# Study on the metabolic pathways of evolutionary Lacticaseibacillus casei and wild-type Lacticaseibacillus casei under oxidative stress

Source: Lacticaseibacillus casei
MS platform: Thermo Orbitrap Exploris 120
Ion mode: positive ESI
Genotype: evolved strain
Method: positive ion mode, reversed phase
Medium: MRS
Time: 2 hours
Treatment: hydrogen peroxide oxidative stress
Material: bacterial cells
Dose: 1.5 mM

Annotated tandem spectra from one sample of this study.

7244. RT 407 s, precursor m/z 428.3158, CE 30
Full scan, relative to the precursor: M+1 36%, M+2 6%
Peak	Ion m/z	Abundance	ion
1	67.0542	380	C5H7+
2	81.0699	641	C6H9+
3	95.0856	692	C7H11+
4	109.1013	543	C8H13+
5	120.0807	8608	C8H10N+
6	121.1012	241	C9H13+
7	123.1164	315	C9H15+
8	149.0591	288	C9H9O2+
9	166.0862	10000	C9H12NO2+
10	382.3104	334	C26H40NO+ (CH2O2 lost)
-> Lipid FA 18:2 amide of phenylalanine (C27H41NO3, [M+H]+), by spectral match.

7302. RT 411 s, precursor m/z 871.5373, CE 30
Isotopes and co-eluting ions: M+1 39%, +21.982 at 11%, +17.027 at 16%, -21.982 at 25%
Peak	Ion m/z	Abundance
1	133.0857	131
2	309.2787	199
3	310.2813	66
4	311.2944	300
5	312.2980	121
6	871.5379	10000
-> Not annotated.

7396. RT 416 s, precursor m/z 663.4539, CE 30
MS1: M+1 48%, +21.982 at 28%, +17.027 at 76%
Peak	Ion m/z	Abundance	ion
1	383.1409	269	C22H24O4P+
2	439.2029	2240	C26H32O4P+
3	495.2652	10000	C30H40O4P+
4	496.2690	367
5	551.3280	3799	C34H48O4P+
6	552.3303	143
7	607.3911	640	C38H56O4P+ (C4H8 lost)
-> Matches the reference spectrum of Tris(2,4-di-tert-butylphenyl)phosphate. Formula C42H63O4P, ion [M+H]+, structure CC(C)(C)c1ccc(OP(=O)(Oc2ccc(C(C)(C)C)cc2C(C)(C)C)Oc2ccc(C(C)(C)C)cc2C(C)(C)C)c(C(C)(C)C)c1. Compound class: Organic acids and derivatives / Organic phosphoric acids and derivatives.

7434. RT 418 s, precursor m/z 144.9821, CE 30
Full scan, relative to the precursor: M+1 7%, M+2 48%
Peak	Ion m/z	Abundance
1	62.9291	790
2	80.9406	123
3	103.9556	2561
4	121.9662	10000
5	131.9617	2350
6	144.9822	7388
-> No annotation.

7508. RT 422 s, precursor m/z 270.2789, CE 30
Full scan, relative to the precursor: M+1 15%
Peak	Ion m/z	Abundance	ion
1	102.0910	89	C5H12NO+
2	116.1072	70	C6H14NO+
3	158.1545	65	C9H20NO+
4	270.2789	10000	C17H36NO+ (precursor)
-> Likely formula C17H35NO ([M+H]+, ion C17H36NO+).
Possible structures for C17H35NO [M+H]+ (probability): N-octylnonanamide, CCCCCCCCNC(=O)CCCCCCCC (47%) | 7-methyl-N-octyloctanamide, CCCCCCCCNC(=O)CCCCCC(C)C (8%) | N-dodecylpentanamide, CCCCCCCCCCCCNC(=O)CCCC (5%) | none of these (40%)

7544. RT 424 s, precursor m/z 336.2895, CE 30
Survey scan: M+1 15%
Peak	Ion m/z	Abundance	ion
1	71.0855	2305	C5H11+
2	72.0443	865	C3H6NO+
3	81.0699	1272	C6H9+
4	95.0856	1326	C7H11+
5	99.0804	1952	C6H11O+
6	109.1009	959	C8H13+
7	212.1644	1201	C12H22NO2+
8	238.2164	10000	C15H28NO+ (C6H10O lost)
9	291.2318	7251	C19H31O2+ (C2H7N lost)
10	336.2890	8022	C21H38NO2+ (precursor)
-> Likely formula C21H37NO2 ([M+H]+, ion C21H38NO2+).

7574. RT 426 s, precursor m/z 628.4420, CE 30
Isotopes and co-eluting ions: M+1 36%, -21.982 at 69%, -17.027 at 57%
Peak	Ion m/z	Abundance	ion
1	87.0440	422	C4H7O2+
2	89.0597	1891
3	97.1011	651	C7H13+
4	111.1168	625	C8H15+
5	133.0859	1482
6	161.1324	3721	C12H17+
7	229.1948	1190	C17H25+
8	257.2262	10000	C19H29+
9	264.2685	552	C18H34N+
10	329.2474	6816	C22H33O2+
-> Likely formula C34H58O9 ([M+NH4]+, ion C34H62NO9+).
Possible structures for C34H58O9 [M+NH4]+ (probability): CC(C)C1=CC2=CCC3C(C)(C(=O)OCCOCCOCCOCCOCCOCCOCCO)CCCC3(C)C2CC1 (in silico) (17%) | none of these (83%)

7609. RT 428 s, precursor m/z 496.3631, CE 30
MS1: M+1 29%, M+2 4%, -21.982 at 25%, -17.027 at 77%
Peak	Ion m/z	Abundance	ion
1	89.0597	1642
2	97.1011	585	C7H13+
3	111.1167	389
4	133.0860	1087
5	161.1324	2795	C12H17+
6	229.1949	1156	C17H25+
7	257.2262	10000	C19H29+
8	258.2299	451
9	329.2473	2084
10	440.2062	319
-> Likely formula C28H46O6 ([M+NH4]+, ion C28H50NO6+). Likely class: Prenol lipids.
Possible structures for C28H46O6 [M+NH4]+ (probability): CC(C)C1=CC2=CCC3C(C)(C(=O)OCCOCCOCCOCCO)CCCC3(C)C2CC1 (in silico) (7%) | C=CC1(C)CCC2C(=CCC3C(C)(C(=O)OCCOCCOCCOCCO)CCCC23C)C1 (in silico) (6%) | none of these (87%)

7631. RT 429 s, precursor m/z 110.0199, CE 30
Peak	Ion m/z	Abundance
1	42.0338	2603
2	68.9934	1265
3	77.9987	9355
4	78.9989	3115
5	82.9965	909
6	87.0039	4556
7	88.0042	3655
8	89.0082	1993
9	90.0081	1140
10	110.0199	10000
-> Unassigned.

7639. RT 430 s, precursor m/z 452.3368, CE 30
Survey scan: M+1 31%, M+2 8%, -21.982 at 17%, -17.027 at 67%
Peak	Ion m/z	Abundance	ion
1	89.0597	1427
2	97.1012	466	C7H13+
3	133.0861	1148
4	161.1324	2505	C12H17+
5	187.0361	345
6	229.1949	670	C17H25+
7	239.1489	534
8	257.2263	10000	C19H29+
9	258.2296	373
10	329.2480	482
-> Likely formula C26H42O5 ([M+NH4]+, ion C26H46NO5+). Likely class: Prenol lipids.
Possible structures for C26H42O5 [M+NH4]+ (probability): CC(C)C1=CC2=C(CC1)C1(C)CCCC(C)(C(=O)OCCOCCOCCO)C1CC2 (39%) | C=CC1(C)CCC2C(=CCC3C(C)(C(=O)OCCOCCOCCO)CCCC23C)C1 (17%) | none of these (44%)

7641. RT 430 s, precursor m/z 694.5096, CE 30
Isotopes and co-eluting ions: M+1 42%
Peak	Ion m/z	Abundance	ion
1	81.0698	1104	C6H9+
2	87.0439	323
3	89.0596	2668	C4H9O2+
4	95.0854	1106	C7H11+
5	109.1011	667	C8H13+
6	123.1167	328
7	133.0859	1614	C6H13O3+
8	289.2527	402	C20H33O+
9	307.2628	10000	C20H35O2+
10	308.2669	321
-> Likely formula C36H68O11 ([M+NH4]+, ion C36H72NO11+). Likely class: Fatty Acyls.
Possible structures for C36H68O11 [M+NH4]+ (probability): CCCCCC=CCC=CCCCCCCCC(=O)OCCOCCOCCOCCOCCOCCOCCOCCOCCO (in silico) (22%) | none of these (78%)

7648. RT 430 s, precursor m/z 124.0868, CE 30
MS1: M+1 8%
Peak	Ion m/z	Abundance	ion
1	42.0338	240	C2H4N+ (C4H6N2 lost)
2	83.0604	85	C4H7N2+ (C2H3N lost)
3	124.0868	10000	C6H10N3+ (precursor)
-> Composition C6H10N3+; not identified further.

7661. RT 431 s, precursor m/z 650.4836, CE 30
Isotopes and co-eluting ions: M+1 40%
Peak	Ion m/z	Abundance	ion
1	81.0698	1014	C6H9+
2	87.0440	233
3	89.0596	2048
4	95.0854	1124	C7H11+
5	109.1011	635	C8H13+
6	123.1169	321
7	133.0859	1238
8	289.2523	287
9	307.2628	10000	C20H35O2+
10	308.2663	297
-> Likely formula C34H64O10 ([M+NH4]+, ion C34H68NO10+).
Possible structures for C34H64O10 [M+NH4]+ (probability): CCCCCC=CCC=CCCCCCCCC(=O)OCCOCCOCCOCCOCCOCCOCCOCCO (in silico) (19%) | none of these (81%)

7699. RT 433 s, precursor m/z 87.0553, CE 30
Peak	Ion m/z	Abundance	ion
1	42.0338	997	C2H4N+ (CH3NO lost)
2	43.0179	78
3	46.0287	4802	CH4NO+ (C2H3N lost)
4	46.0652	585
5	50.0228	77
6	59.0604	2153	C2H7N2+ (CO lost)
7	60.0443	1454	C2H6NO+ (HCN lost)
8	70.0649	94
9	87.0552	10000	C3H7N2O+ (precursor)
-> Composition C3H7N2O+; not identified further.

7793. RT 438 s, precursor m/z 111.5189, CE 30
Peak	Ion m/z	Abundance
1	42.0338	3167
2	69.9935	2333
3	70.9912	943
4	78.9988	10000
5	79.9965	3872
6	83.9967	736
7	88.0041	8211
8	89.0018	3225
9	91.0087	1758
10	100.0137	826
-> Unassigned.

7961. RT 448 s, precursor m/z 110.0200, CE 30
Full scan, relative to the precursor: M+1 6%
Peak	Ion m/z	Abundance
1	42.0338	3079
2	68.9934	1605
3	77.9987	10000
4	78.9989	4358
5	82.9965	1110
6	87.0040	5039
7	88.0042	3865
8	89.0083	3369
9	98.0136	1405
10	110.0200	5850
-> Unknown.

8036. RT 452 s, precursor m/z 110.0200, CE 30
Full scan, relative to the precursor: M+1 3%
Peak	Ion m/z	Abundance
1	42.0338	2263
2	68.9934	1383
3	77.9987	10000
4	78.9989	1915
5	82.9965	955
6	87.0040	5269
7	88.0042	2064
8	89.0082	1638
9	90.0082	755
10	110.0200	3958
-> Unassigned.

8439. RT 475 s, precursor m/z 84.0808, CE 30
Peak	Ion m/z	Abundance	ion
1	42.0338	2349	C2H4N+ (C3H6 lost)
2	43.0308	377
3	43.0372	1765
4	56.0495	911	C3H6N+ (C2H4 lost)
5	59.0491	143
6	84.0807	10000	C5H10N+ (precursor)
-> Composition C5H10N+; not identified further.
Possible structures (probability): Pentanenitrile, CCCCC#N as [M+H]+ (13%) | piperidin-4-ol, OC1CCNCC1 as [M+H-H2O]+ (3%) | none of these (84%)

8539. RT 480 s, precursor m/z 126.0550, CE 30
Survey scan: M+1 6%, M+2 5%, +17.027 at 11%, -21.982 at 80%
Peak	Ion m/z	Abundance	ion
1	43.0179	1599	C2H3O+ (C4H5NO lost)
2	70.0651	1519	C4H8N+ (C2O2 lost)
3	80.0495	1583	C5H6N+ (CH2O2 lost)
4	84.0445	1307	C4H6NO+ (C2H2O lost)
5	98.0598	1925	C5H8NO+ (CO lost)
6	99.0445	1407	C5H7O2+ (HCN lost)
7	108.0444	4668	C6H6NO+ (H2O lost)
8	109.0283	1735	C6H5O2+ (NH3 lost)
9	109.0760	1580
10	126.0551	10000	C6H8NO2+ (precursor)
-> Likely formula C6H7NO2 ([M+H]+, ion C6H8NO2+).
Possible structures for C6H7NO2 [M+H]+ (probability): 4-Aminocatechol, Nc1ccc(O)c(O)c1 (6%) | CC(=O)CCC(=O)C#N (in silico) (4%) | none of these (90%)
